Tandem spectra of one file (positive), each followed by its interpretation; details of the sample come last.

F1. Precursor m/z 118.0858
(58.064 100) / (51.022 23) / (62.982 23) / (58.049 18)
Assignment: The ion is C5H12NO2+. RT 5 s.
Peak assignments: m/z 51.022 C4H3+ loss of CH9NO2; m/z 58.064 C3H8N+ loss of C2H4O2

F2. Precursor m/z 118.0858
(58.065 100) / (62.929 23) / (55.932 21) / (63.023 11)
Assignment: The ion is C5H12NO2+. Likely class: Carboxylic acids and derivatives. RT 11 s.
Peak assignments: m/z 58.065 C3H8N+ loss of C2H4O2

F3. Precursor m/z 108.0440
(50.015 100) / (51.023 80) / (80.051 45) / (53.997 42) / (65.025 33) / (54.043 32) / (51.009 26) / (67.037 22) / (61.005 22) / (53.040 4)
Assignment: The ion is C6H6NO+. RT 20 s.
Peak assignments: m/z 51.023 C4H3+ loss of C2H3NO; m/z 53.997 C2NO+ loss of C4H6; m/z 80.051 C5H6N+ loss of CO

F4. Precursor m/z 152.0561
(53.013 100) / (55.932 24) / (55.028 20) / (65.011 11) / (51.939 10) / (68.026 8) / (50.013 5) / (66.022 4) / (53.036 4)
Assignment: The ion is C5H6N5O+. RT 25 s.
Peak assignments: m/z 53.013 C2HN2+ loss of C3H5N3O; m/z 55.028 C2H3N2+ loss of C3H3N3O

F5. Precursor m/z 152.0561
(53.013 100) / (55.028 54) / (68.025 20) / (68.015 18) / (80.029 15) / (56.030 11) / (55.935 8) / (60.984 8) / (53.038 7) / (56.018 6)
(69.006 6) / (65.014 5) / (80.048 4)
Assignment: The ion is C5H6N5O+. RT 25 s.
Peak assignments: m/z 53.013 C2HN2+ loss of C3H5N3O; m/z 55.028 C2H3N2+ loss of C3H3N3O; m/z 65.014 C3HN2+ loss of C2H5N3O

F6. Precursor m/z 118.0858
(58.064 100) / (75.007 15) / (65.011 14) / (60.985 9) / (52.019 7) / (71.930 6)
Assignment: The ion is C5H12NO2+. RT 27 s.
Peak assignments: m/z 52.019 C3H2N+ loss of C2H10O2; m/z 58.064 C3H8N+ loss of C2H4O2

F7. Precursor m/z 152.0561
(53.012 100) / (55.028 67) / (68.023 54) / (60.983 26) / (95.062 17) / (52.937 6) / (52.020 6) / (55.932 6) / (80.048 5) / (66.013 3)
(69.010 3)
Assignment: The ion is C5H6N5O+. RT 28 s.
Peak assignments: m/z 53.012 C2HN2+ loss of C3H5N3O; m/z 55.028 C2H3N2+ loss of C3H3N3O

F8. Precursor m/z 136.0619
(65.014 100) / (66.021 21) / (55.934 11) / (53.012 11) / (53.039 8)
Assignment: The ion is C5H6N5+. RT 33 s.
Peak assignments: m/z 53.012 C2HN2+ loss of C3H5N3; m/z 65.014 C3HN2+ loss of C2H5N3

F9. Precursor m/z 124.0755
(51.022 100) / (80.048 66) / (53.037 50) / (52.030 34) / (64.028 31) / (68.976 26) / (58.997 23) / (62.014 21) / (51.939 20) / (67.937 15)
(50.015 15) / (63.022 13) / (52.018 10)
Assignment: Ion C7H10NO+, likely [M+H]+ of C7H9NO; structure open. RT 35 s.
Peak assignments: m/z 51.022 C4H3+ loss of C3H7NO; m/z 52.018 C3H2N+ loss of C4H8O; m/z 53.037 C4H5+ loss of C3H5NO; m/z 63.022 C5H3+ loss of C2H7NO; m/z 80.048 C5H6N+ loss of C2H4O

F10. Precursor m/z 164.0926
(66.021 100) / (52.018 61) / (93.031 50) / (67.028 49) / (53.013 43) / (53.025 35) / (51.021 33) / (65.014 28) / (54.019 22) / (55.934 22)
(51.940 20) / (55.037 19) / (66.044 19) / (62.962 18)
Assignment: Ion C7H10N5+, likely [M+H]+ of C7H9N5; structure open. RT 43 s.
Chance of each structure for C7H9N5 [M+H]+: 6-dimethylaminopurine, CN(C)c1ncnc2nc[nH]c12: 26%; N,N-dimethylpurin-4-amine, CN(C)C12N=CN=CC1=NC=N2: 6%; other: 68%
Peak assignments: m/z 52.018 C3H2N+; m/z 53.013 C2HN2+; m/z 65.014 C3HN2+ loss of C4H9N3; m/z 67.028 C3H3N2+ loss of C4H7N3

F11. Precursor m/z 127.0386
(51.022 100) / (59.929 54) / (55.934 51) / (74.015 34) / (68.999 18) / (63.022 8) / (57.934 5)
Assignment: The ion is C6H7O3+. RT 53 s.
Peak assignments: m/z 51.022 C4H3+ loss of C2H4O3; m/z 63.022 C5H3+ loss of CH2O2 + H2O

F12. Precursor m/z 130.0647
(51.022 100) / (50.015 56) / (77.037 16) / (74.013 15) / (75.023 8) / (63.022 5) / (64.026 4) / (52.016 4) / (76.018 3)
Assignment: Neutral formula C9H7N ([M+H]+); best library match Quinoline, SMILES c12ccccc1cccn2. RT 74 s.
Peak assignments: m/z 51.022 C4H3+ loss of C5H5N; m/z 63.022 C5H3+ loss of C4H5N; m/z 77.037 C6H5+ phenyl

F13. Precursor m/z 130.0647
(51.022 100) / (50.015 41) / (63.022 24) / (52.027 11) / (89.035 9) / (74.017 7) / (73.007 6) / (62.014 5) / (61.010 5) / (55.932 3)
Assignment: Quinoline, C9H7N, [M+H]+, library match (level 2). SMILES c1ccc2ncccc2c1. RT 78 s.
Peak assignments: m/z 51.022 C4H3+ loss of C5H5N; m/z 63.022 C5H3+ loss of C4H5N

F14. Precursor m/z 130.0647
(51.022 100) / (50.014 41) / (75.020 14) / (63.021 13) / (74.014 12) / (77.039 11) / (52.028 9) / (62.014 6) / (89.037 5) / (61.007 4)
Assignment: [M+H]+, C9H7N, c12ccccc1nccc2, Quinoline [level 2]. RT 79 s.
Peak assignments: m/z 51.022 C4H3+ loss of C5H5N; m/z 77.039 C6H5+ phenyl

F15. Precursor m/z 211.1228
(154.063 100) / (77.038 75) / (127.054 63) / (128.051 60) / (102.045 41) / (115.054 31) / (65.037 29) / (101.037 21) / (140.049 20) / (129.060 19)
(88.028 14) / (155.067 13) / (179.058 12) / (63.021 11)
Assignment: Ion C14H15N2+, likely [M+H]+ of C14H14N2; structure open. RT 79 s.
Chance of each structure for C14H14N2 [M+H]+: 1-propyl-9H-pyrido[3,4-b]indole, CCCc1nccc2c1[nH]c1ccccc12: 41%; other: 59%
Peak assignments: m/z 63.021 C5H3+; m/z 65.037 C5H5+; m/z 77.038 C6H5+; m/z 115.054 C9H7+ loss of C5H8N2; m/z 127.054 C10H7+ loss of C4H8N2; m/z 128.051 C9H6N+ loss of C5H9N; m/z 140.049 C10H6N+ loss of C4H9N; m/z 154.063 C11H8N+ loss of C3H7N

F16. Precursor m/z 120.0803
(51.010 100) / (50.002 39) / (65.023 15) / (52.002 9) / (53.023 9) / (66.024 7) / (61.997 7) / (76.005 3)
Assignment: The ion is C8H10N+. RT 80 s.
Peak assignments: m/z 50.002 C3N+ loss of C5H10

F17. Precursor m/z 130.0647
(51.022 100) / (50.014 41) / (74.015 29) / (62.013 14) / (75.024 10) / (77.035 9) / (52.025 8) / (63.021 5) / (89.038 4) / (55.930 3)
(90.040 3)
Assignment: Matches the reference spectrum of Quinoline. Formula C9H7N, ion [M+H]+, structure c1ccc2ncccc2c1. RT 83 s.
Peak assignments: m/z 51.022 C4H3+ loss of C5H5N; m/z 63.021 C5H3+ loss of C4H5N

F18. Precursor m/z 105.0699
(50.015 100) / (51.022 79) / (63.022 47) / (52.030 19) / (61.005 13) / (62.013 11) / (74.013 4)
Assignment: The ion is C8H9+. RT 86 s.
Peak assignments: m/z 51.022 C4H3+ loss of C4H6; m/z 63.022 C5H3+ loss of C3H6

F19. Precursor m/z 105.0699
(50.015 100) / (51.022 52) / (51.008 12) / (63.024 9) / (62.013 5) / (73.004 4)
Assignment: The ion is C8H9+. RT 87 s.
Peak assignments: m/z 51.022 C4H3+ loss of C4H6; m/z 63.024 C5H3+ loss of C3H6

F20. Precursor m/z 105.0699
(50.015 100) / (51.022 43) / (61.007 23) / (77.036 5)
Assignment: The ion is C8H9+. RT 87 s.
Peak assignments: m/z 51.022 C4H3+ loss of C4H6

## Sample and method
Organism: Antarctic bacteria
Acquired on: Agilent QTOF
This injection: medium: M2
Project: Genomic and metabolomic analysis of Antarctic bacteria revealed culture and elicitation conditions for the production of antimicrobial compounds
